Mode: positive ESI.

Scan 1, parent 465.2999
++++ (60-100%): 57.0707 [C4H9+] 81.0704 [C6H9+] 91.0547 [C7H7+] 93.0704 [C7H9+] 105.0701 [C8H9+] 119.0858 [C9H11+] 201.1640 [C15H21+] 277.1435 [C16H21O4+]
+++ (25-60%): 67.0549 [C5H7+] 69.0705 [C5H9+] 83.0862 [C6H11+] 85.0653 [C5H9O+] 95.0860 [C7H11+] 107.0859 [C8H11+] 109.1016 [C8H13+] 131.0855 [C10H11+] 133.1015 [C10H13+] 143.0860 [C11H11+] 145.1013 [C11H13+] 159.1174 [C12H15+] 173.1328 [C13H17+] 331.1925 447.2893 [C30H39O3+ loss of H2O] 465.3001 [C30H41O4+ precursor]
++ (5-25%): 55.0550 [C4H7+] 69.0342 [C4H5O+] 79.0550 [C6H7+] 83.0496 [C5H7O+] 107.0494 [C7H7O+] 117.0703 [C9H9+] 121.1010 [C9H13+] 135.1170 [C10H15+] 155.0861 [C12H11+] 171.1161 [C13H15+] 229.1218 [C15H17O2+] 363.2290
-> Composition C30H41O4+; not identified further. CE 27.5.

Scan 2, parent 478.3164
++++ (60-100%): 81.0705 [C6H9+] 147.0440 [C9H7O2+]
+++ (25-60%): 67.0549 [C5H7+] 95.0860 [C7H11+] 121.1013 [C9H13+] 123.1169 [C9H15+] 135.1168 [C10H15+] 137.1325 [C10H17+]
++ (5-25%): 55.0550 [C4H7+] 69.0705 [C5H9+] 79.0548 [C6H7+] 83.0863 [C6H11+] 91.0546 [C7H7+] 93.0704 [C7H9+] 97.1015 [C7H13+] 107.0858 [C8H11+] 109.1014 [C8H13+] 119.0493 [C8H7O+] 149.1328 [C11H17+] 156.0540 219.2100 [C16H27+] 279.2310
+ (0-5%): 163.1480 [C12H19+] 165.0545 [C9H9O3+] 237.2218 [C16H29O+] 297.2435 [C18H33O3+]
-> C27H44NO6+; most likely C27H40O6 as [M+NH4]+. No structure assigned. CE 27.5.

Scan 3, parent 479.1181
++++ (60-100%): 317.0651 [C16H13O7+]
++ (5-25%): 69.0342 [C4H5O+] 85.0290 [C4H5O2+] 153.0181 [C7H5O4+] 302.0416 [C15H10O7+•]
+ (0-5%): 97.0290 [C5H5O2+] 274.0476
-> Isorhamnetin-3-O-glucoside, C22H22O12, [M+H]+, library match (level 2). SMILES COc1cc(-c2oc3cc(O)cc(O)c3c(=O)c2OC2OC(CO)C(O)C(O)C2O)ccc1O Isomers are not excluded. CE 27.5.

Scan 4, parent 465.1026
++++ (60-100%): 303.0495 [C15H11O7+]
++ (5-25%): 69.0341 [C4H5O+] 85.0289 [C4H5O2+] 97.0288 [C5H5O2+] 153.0182 [C7H5O4+]
+ (0-5%): 137.0233 [C7H5O3+] 229.0491 [C13H9O4+]
-> C21H20O12, seen as [M+H]+. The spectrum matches Hyperoside, O=c1c(OC2OC(CO)C(O)C(O)C2O)c(-c2ccc(O)c(O)c2)oc2cc(O)cc(O)c12 (MSI level 2). The spectrum does not separate it from Isoquercitroside (O=c1c(OC2OC(C(O)CO)C(O)C2O)c(-c2ccc(O)c(O)c2)oc2cc(O)cc(O)c12). CE 27.5.

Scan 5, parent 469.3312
++++ (60-100%): 119.0858 [C9H11+] 233.1533 [C15H21O2+]
+++ (25-60%): 55.0549 [C4H7+] 81.0705 [C6H9+] 83.0498 [C5H7O+] 83.0860 [C6H11+] 91.0549 [C7H7+] 93.0704 [C7H9+] 95.0861 [C7H11+] 105.0703 [C8H9+] 109.1012 [C8H13+] 131.0857 [C10H11+] 145.1012 [C11H13+] 201.1645 [C15H21+] 219.1385 [C14H19O2+] 219.1746 [C15H23O+] 433.3105 [C30H41O2+ loss of 2 H2O]
++ (5-25%): 57.0706 [C4H9+] 59.0498 [C3H7O+] 67.0549 [C5H7+] 69.0705 [C5H9+] 79.0551 [C6H7+] 107.0858 [C8H11+] 109.0650 [C7H9O+] 111.0807 [C7H11O+] 121.1015 [C9H13+] 129.0705 [C10H9+] 133.1012 [C10H13+] 147.1169 [C11H15+] 157.1012 [C12H13+] 159.1172 [C12H15+] 161.0958 [C11H13O+] 245.1538 [C16H21O2+] 259.1694 [C17H23O2+] 273.1841 451.3196
-> Composition C30H45O4+; not identified further. CE 27.5.
Ranked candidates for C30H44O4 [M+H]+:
- 0.07 CC1=C(CCC2C(C)CCC3OC(C)(C)C(=O)CCC32C)C2(C)CCC(=O)C(C)(C)C2=CC1=O
- 0.05 Ganoderic acid dm, CC(=CCCC(C)C1CCC2(C)C3=C(CCC12C)C1(C)CCC(=O)C(C)(C)C1CC3=O)C(=O)O
- 0.88 other

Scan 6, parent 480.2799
++++ (60-100%): 71.0498 [C4H7O+] 85.0289 [C4H5O2+]
+++ (25-60%): 81.0705 [C6H9+] 129.0547 [C6H9O3+] 137.1325 [C10H17+]
++ (5-25%): 57.0343 [C3H5O+] 83.0495 [C5H7O+] 111.0443 [C6H7O2+] 147.0651 [C6H11O4+] 164.0918 [C6H14NO4+]
+ (0-5%): 75.0446 [C3H7O2+] 127.0390 [C6H7O3+] 145.0496 [C6H9O4+] 255.0862 [C12H15O6+] 309.1171
-> C22H42NO10+; most likely C22H38O10 as [M+NH4]+. No structure assigned. CE 27.5.

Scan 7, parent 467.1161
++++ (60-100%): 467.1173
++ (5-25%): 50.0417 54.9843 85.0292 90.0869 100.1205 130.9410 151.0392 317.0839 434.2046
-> Unknown. CE 27.5.

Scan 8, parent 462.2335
++++ (60-100%): 265.1434 [C15H21O4+]
+++ (25-60%): 72.0815 247.1324 [C15H19O3+]
++ (5-25%): 67.0549 [C5H7+] 69.0341 [C4H5O+] 70.0657 84.0450 84.0813 85.0290 [C4H5O2+] 86.0969 91.0548 [C7H7+] 93.0704 [C7H9+] 95.0496 [C6H7O+] 105.0703 [C8H9+] 111.0441 [C6H7O2+] 119.0860 [C9H11+] 121.0650 [C8H9O+] 130.0864 131.0856 [C10H11+] 135.0806 [C9H11O+] 139.0391 [C7H7O3+] 145.1016 [C11H13+] 147.0803 [C10H11O+] 159.0808 [C11H11O+] 159.1174 [C12H15+] 161.0963 [C11H13O+] 165.0912 [C10H13O2+] 175.0754 [C11H11O2+] 186.0314 187.1124 [C13H15O+] 201.0551 [C12H9O3+] 201.1278 [C14H17O+] 203.1069 [C13H15O2+] 229.0494 [C13H9O4+] 229.1227 [C15H17O2+] 247.0603 [C13H11O5+]
-> Composition C21H36NO10+; not identified further. CE 27.5.

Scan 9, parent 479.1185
++++ (60-100%): 317.0654 [C16H13O7+]
+++ (25-60%): 85.0290 [C4H5O2+] 302.0415 [C15H10O7+•]
++ (5-25%): 57.0344 [C3H5O+] 69.0342 [C4H5O+] 71.0500 [C4H7O+] 97.0286 [C5H5O2+] 153.0179 [C7H5O4+] 274.0470 [C14H10O6+•] 333.0607 479.1172 [C22H23O12+ precursor]
+ (0-5%): 217.0493
-> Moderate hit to Isorhamnetin-3-O-glucoside, COc1cc(-c2oc3cc(O)cc(O)c3c(=O)c2OC2OC(CO)C(O)C(O)C2O)ccc1O; C22H22O12 as [M+H]+. The formula is firmer than the structure. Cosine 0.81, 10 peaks. CE 27.5.

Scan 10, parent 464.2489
++++ (60-100%): 131.0492 [C9H7O+] 249.1480 [C15H21O3+]
+++ (25-60%): 69.0341 [C4H5O+] 85.0288 [C4H5O2+] 93.0702 [C7H9+] 95.0499 [C6H7O+] 103.0547 [C8H7+] 105.0704 [C8H9+] 107.0857 [C8H11+] 111.0447 [C6H7O2+] 119.0855 [C9H11+] 121.1018 [C9H13+] 133.1015 [C10H13+] 135.0804 [C9H11O+] 149.0965 [C10H13O+] 163.0753 [C10H11O2+] 227.1283 [C12H19O4+] 231.1387 [C15H19O2+] 267.1588 [C15H23O4+]
++ (5-25%): 67.0551 [C5H7+] 81.0705 [C6H9+] 83.0497 [C5H7O+] 85.0650 [C5H9O+] 91.0544 [C7H7+] 97.0654 [C6H9O+] 109.0650 [C7H9O+] 109.1017 [C8H13+] 111.0809 [C7H11O+] 137.0603 [C8H9O2+] 145.1007 [C11H13+] 161.0955 [C11H13O+] 175.0758 [C11H11O2+] 185.1330 [C14H17+] 200.8248 209.1175 [C12H17O3+] 213.1273 [C15H17O+]
-> C21H38NO10+; most likely C21H34O10 as [M+NH4]+. No structure assigned. CE 27.5.

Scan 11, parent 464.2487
++++ (60-100%): 209.1170 [C12H17O3+] 249.1483 [C15H21O3+]
+++ (25-60%): 81.0705 [C6H9+] 85.0289 [C4H5O2+] 191.1065 [C12H15O2+] 267.1586 [C15H23O4+]
++ (5-25%): 67.0548 [C5H7+] 69.0342 [C4H5O+] 71.0499 [C4H7O+] 83.0497 [C5H7O+] 85.0653 [C5H9O+] 91.0547 [C7H7+] 93.0704 [C7H9+] 95.0497 [C6H7O+] 97.0290 [C5H5O2+] 105.0704 [C8H9+] 109.0290 [C6H5O2+] 109.0653 [C7H9O+] 113.0600 [C6H9O2+] 119.0857 [C9H11+] 121.0649 [C8H9O+] 123.0804 [C8H11O+] 127.0389 [C6H7O3+] 129.0704 [C10H9+] 131.0855 [C10H11+] 133.0652 [C9H9O+] 145.0496 [C6H9O4+] 145.1014 [C11H13+] 147.0811 [C10H11O+] 149.0965 [C10H13O+] 163.1117 [C11H15O+] 203.1438 [C14H19O+] 231.1387 [C15H19O2+] 301.1200 317.0647 411.2011 [C21H31O8+ loss of 2 H2O + NH3]
-> C21H38NO10+; most likely C21H34O10 as [M+NH4]+. No structure assigned. CE 27.5.
Ranked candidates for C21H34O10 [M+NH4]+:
- 0.08 CC1CCC2C(C)C(OC3OC(CO)C(O)C(O)C3O)OC3OC4(C)CCC1C32OO4
- 0.04 CC(C=CC1(O)C(C)(C)CC(OC2OC(CO)C(O)C(O)C2O)CC1(C)O)=CC(=O)O
- 0.88 other

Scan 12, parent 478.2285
++++ (60-100%): 85.0290 [C4H5O2+] 195.1379 [C12H19O2+]
+++ (25-60%): 69.0342 [C4H5O+] 83.0497 [C5H7O+] 93.0704 [C7H9+] 105.0186 [C3H5O4+] 109.0287 [C6H5O2+] 127.0391 [C6H7O3+] 135.1168 [C10H15+] 177.1272 [C12H17O+]
++ (5-25%): 55.0186 [C3H3O+] 55.0551 [C4H7+] 67.0549 [C5H7+] 69.0705 [C5H9+] 79.0548 [C6H7+] 81.0340 [C5H5O+] 81.0704 [C6H9+] 87.0082 [C3H3O3+] 91.0548 [C7H7+] 95.0858 [C7H11+] 97.0288 [C5H5O2+] 97.0652 [C6H9O+] 99.0445 [C5H7O2+] 107.0858 [C8H11+] 111.0444 [C6H7O2+] 119.0861 [C9H11+] 121.0650 [C8H9O+] 133.1013 [C10H13+] 135.0804 [C9H11O+] 139.0756 [C8H11O2+] 145.0493 [C6H9O4+] 149.1326 [C11H17+] 159.1169 [C12H15+] 167.1428 [C11H19O+] 213.1492 [C12H21O3+] 231.0500 [C9H11O7+]
-> C21H36NO11+; most likely C21H32O11 as [M+NH4]+. No structure assigned. CE 27.5.

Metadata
Study organism: Ginkgo biloba
MS platform: Q Exactive
Dataset: Reference metabolome of Ginkgo biloba, several tissues, redundant spectra removed
